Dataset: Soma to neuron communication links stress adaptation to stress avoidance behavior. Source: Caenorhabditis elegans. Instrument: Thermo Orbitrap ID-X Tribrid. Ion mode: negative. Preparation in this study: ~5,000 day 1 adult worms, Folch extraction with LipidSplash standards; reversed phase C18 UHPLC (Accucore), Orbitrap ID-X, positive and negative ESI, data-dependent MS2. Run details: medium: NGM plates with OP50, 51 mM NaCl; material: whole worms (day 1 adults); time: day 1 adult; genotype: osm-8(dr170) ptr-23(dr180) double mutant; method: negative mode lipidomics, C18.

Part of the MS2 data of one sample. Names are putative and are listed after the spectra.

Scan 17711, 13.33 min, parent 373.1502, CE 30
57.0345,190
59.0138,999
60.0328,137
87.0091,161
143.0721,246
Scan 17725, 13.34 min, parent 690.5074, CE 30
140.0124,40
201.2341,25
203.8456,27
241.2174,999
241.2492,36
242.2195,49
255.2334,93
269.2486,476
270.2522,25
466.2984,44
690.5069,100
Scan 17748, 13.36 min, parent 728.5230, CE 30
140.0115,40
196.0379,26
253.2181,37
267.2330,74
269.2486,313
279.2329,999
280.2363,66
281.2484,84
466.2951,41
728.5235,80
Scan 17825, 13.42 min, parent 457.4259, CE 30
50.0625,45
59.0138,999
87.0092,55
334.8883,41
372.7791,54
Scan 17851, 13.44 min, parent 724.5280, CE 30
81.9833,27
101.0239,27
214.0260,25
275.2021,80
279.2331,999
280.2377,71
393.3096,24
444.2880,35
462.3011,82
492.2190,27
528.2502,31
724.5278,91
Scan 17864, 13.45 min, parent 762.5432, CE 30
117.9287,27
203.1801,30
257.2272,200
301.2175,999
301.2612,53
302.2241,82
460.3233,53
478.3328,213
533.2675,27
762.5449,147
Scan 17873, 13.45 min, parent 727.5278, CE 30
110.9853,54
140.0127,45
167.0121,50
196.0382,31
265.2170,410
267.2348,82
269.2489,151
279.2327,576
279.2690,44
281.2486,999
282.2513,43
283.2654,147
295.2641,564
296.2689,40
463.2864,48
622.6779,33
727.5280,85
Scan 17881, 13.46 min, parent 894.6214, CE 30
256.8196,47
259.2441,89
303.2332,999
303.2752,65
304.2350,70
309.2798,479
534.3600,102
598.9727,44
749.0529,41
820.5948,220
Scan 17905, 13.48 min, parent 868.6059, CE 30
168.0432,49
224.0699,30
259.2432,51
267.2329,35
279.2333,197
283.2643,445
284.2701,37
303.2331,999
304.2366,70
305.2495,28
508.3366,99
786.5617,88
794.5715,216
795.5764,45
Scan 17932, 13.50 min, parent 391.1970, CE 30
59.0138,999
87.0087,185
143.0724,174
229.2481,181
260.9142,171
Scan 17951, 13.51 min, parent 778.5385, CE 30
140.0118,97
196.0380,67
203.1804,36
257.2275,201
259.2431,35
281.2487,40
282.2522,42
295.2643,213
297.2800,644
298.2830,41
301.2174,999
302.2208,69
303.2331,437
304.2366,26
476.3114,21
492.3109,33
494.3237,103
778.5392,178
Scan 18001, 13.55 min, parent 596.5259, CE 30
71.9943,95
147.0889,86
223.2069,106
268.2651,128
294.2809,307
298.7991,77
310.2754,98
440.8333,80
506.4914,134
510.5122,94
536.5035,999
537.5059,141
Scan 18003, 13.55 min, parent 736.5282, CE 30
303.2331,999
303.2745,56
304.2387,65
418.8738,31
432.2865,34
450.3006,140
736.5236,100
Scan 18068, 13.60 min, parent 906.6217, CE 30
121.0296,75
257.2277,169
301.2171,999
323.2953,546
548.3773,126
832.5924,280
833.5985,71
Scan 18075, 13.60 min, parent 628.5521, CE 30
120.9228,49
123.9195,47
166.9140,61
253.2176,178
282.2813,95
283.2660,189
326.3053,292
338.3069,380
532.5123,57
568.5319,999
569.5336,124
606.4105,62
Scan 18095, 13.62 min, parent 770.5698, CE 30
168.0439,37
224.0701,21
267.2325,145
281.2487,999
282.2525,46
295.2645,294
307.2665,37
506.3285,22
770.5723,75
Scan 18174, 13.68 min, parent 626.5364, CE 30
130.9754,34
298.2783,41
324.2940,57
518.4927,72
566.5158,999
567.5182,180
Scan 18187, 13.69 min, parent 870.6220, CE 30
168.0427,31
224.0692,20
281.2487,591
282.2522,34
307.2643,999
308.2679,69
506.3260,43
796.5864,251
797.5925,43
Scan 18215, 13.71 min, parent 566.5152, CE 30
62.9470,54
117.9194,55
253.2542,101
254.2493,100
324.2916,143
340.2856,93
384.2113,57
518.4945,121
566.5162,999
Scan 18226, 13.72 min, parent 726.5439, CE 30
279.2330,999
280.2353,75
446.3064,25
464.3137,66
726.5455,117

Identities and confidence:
17711 (373.1502): Composition C17H25O9-; not identified further. (p = 0.96).
Peaks:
57.0345: C3H5O-
59.0138: C2H3O2-
87.0091: C3H3O3-
143.0721: C7H11O3-
17725 (690.5074): Head-group and chain ions give phosphatidylethanolamine: PE 15:0_17:0, C37H74NO8P, [M-H]-.
Peaks:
140.0124: C2H7NO4P-
241.2174: C15H29O2-
255.2334: C16H31O2-
269.2486: C17H33O2-
690.5069: C37H73NO8P- (precursor)
17748 (728.5230): phosphatidylethanolamine; PE 17:0_18:2; C40H76NO8P; [M-H]-.
Peaks:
140.0115: C2H7NO4P-
267.2330: C17H31O2-
269.2486: C17H33O2-
279.2329: C18H31O2-
281.2484: C18H33O2-
466.2951: C22H45NO7P-
728.5235: C40H75NO8P- (precursor)
17825 (457.4259): Composition C28H57O4-; not identified further. (p = 0.92).
Peaks:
59.0138: C2H3O2-
87.0092: C3H3O3-
17851 (724.5280): Ion C41H75NO7P-, likely [M-H]- of C41H76NO7P; structure open. Likely class: Glycerophospholipids. (p = 0.96).
Peaks:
275.2021: C18H27O2-
279.2331: C18H31O2-
724.5278: C41H75NO7P- (precursor)
17864 (762.5432): Ion C44H77NO7P-, likely [M-H]- of C44H78NO7P; structure open. (p = 0.99).
Peaks:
257.2272: C19H29-
301.2175: C20H29O2-
762.5449: C44H77NO7P- (precursor)
17873 (727.5278): Ion C41H76O8P-, likely [M-H]- of C41H77O8P; structure open.
Ranked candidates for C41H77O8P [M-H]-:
10% CCCCCC=CCC=CCCCCCCCCCC(=O)OC(COC(=O)CCCCCCCCCCCCCCCC)COP(=O)(O)OC
8% CCCCCCCCC=CCCCCCCCC(=O)OCC(COP(=O)(O)OC)OC(=O)CCCCCCCC=CCCCCCCCCC
6% CCCCC=CCC=CCCCCCCCC(=O)OC(COC(=O)CCCCCCCCCCCCCCCCCC)COP(=O)(O)OCC
4% CCCCC=CCC=CCCCCCCCC(=O)OC(COC(=O)CCCCCCCCCCCCCCCCCCC)COP(=O)(O)OC
72% none of these
Peaks:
110.9853: CH4O4P-
167.0121: C4H8O5P-
265.2170: C17H29O2-
269.2489: C17H33O2-
279.2327: C18H31O2-
279.2690: C19H35O-
281.2486: C18H33O2-
295.2641: C19H35O2-
727.5280: C41H76O8P- (precursor)
17881 (894.6214): Ion C50H89NO10P-, likely [M+CH3COO]- of C48H86NO8P; structure open.
Peaks:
259.2441: C19H31-
303.2332: C20H31O2-
309.2798: C20H37O2-
17905 (868.6059): Fragments are those of a phosphatidylcholine. Mass fits PC 18:0_20:4, C46H84NO8P, as [M+CH3COO]-.
Peaks:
168.0432: C4H11NO4P-
259.2432: C19H31-
279.2333: C18H31O2-
283.2643: C18H35O2-
303.2331: C20H31O2-
794.5715: C45H81NO8P- (loss of C3H6O2)
17932 (391.1970): Composition C18H31O9-; not identified further. (p = 0.92).
Peaks:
59.0138: C2H3O2-
87.0087: C3H3O3-
143.0724: C7H11O3-
17951 (778.5385): [M-H]- of PE 19:0_20:5, C44H78NO8P (rule-based lipid annotation).
Peaks:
140.0118: C2H7NO4P-
196.0380: C5H11NO5P-
257.2275: C19H29-
295.2643: C19H35O2-
297.2800: C19H37O2-
301.2174: C20H29O2-
303.2331: C20H31O2-
778.5392: C44H77NO8P- (precursor)
18001 (596.5259): Ion C36H70NO5-, likely [M+CH3COO]- of C34H67NO3; structure open.
Peaks:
223.2069: C15H27O-
268.2651: C17H34NO-
294.2809: C19H36NO-
310.2754: C19H36NO2-
536.5035: C34H66NO3- (loss of C2H4O2)
18003 (736.5282): Ion C42H75NO7P-, likely [M-H]- of C42H76NO7P; structure open.
Peaks:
303.2331: C20H31O2-
736.5236: C42H75NO7P- (precursor)
18068 (906.6217): Ion C51H89NO10P-, likely [M+CH3COO]- of C49H86NO8P; structure open.
Peaks:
121.0296: C7H5O2-
257.2277: C19H29-
301.2171: C20H29O2-
323.2953: C21H39O2-
18075 (628.5521): Ion C37H74NO6-, likely [M+CH3COO]- of C35H71NO4; structure open. (p = 0.98).
Peaks:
253.2176: C16H29O2-
338.3069: C21H40NO2-
568.5319: C35H70NO4- (loss of C2H4O2)
18095 (770.5698): Ion C43H81NO8P-, likely [M-H]- of C43H82NO8P; structure open. (p = 0.99).
Peaks:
267.2325: C17H31O2-
281.2487: C18H33O2-
295.2645: C19H35O2-
770.5723: C43H81NO8P- (precursor)
18174 (626.5364): Ion C37H72NO6-, likely [M+CH3COO]- of C35H69NO4; structure open.
Peaks:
566.5158: C35H68NO4- (loss of C2H4O2)
18187 (870.6220): Lipid: PC 18:1_20:2 (C46H86NO8P, [M+CH3COO]-).
Peaks:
281.2487: C18H33O2-
307.2643: C20H35O2-
506.3260: C25H49NO7P-
796.5864: C45H83NO8P- (loss of C3H6O2)
18215 (566.5152): Composition C35H68NO4-; not identified further.
Peaks:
253.2542: C17H33O-
254.2493: C16H32NO-
324.2916: C20H38NO2-
340.2856: C20H38NO3-
518.4945: C34H64NO2- (loss of CH4O2)
566.5162: C35H68NO4- (precursor)
18226 (726.5439): Ion C41H77NO7P-, likely [M-H]- of C41H78NO7P; structure open.
Peaks:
279.2330: C18H31O2-
464.3137: C23H47NO6P-
726.5455: C41H77NO7P- (precursor)
